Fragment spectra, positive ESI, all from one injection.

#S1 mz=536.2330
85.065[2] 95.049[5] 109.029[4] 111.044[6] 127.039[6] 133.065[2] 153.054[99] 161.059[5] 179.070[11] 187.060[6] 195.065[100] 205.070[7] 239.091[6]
Likely formula C23H34O13 ([M+NH4]+, ion C23H38NO13+). (p = 0.99). Retention 5.7 min.
Assigned peaks: m/z 239.091 C12H15O5+ | m/z 205.070 C8H13O6+ | m/z 195.065 C10H11O4+ | m/z 187.060 C8H11O5+ | m/z 153.054 C8H9O3+ | m/z 127.039 C6H7O3+ | m/z 111.044 C6H7O2+ | m/z 109.029 C6H5O2+ | m/z 95.049 C6H7O+

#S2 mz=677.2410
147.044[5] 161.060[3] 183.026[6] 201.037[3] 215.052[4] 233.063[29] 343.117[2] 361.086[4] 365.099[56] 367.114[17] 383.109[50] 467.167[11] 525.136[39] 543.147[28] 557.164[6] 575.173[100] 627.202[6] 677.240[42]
Likely formula C31H42O15 ([M+Na]+, ion C31H42NaO15+). (p = 0.99). Retention 5.7 min.
Assigned peaks: m/z 677.240 C31H42NaO15+ precursor | m/z 575.173 C26H32NaO13+ | m/z 557.164 C26H30NaO12+ | m/z 543.147 C25H28NaO12+ | m/z 467.167 C24H28NaO8+ | m/z 383.109 C19H20NaO7+ | m/z 367.114 C19H20NaO6+ | m/z 365.099 C19H18NaO6+ | m/z 361.086 C25H13O3+ | m/z 233.063 C7H14NaO7+ | m/z 183.026 C6H8NaO5+ | m/z 147.044 C9H7O2+

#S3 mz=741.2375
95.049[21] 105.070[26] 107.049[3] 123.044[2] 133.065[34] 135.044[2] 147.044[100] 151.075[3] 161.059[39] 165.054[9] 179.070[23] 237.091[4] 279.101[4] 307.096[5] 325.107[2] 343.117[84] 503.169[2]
The ion is C37H41O16+. (p = 0.98). Retention 5.7 min.
Assigned peaks: m/z 343.117 C19H19O6+ | m/z 307.096 C19H15O4+ | m/z 279.101 C18H15O3+ | m/z 237.091 C16H13O2+ | m/z 165.054 C9H9O3+ | m/z 147.044 C9H7O2+ | m/z 133.065 C9H9O+ | m/z 105.070 C8H9+ | m/z 95.049 C6H7O+

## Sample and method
Organism: Viburnum dentatum
MS platform: Orbitrap Fusion
Setting: botanical garden, adult live plants
Material: leaf
Title: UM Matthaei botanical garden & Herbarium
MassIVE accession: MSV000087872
